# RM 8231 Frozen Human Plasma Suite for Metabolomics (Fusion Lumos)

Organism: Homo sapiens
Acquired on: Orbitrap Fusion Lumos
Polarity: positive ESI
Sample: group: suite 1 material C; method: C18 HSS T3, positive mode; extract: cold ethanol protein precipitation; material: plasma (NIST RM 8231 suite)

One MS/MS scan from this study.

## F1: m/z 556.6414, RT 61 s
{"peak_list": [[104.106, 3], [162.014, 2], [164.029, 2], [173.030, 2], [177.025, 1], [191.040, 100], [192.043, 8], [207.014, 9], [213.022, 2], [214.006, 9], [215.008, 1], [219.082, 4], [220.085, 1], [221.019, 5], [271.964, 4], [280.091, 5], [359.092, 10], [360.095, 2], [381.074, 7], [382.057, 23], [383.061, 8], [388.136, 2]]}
No confident match or formula.
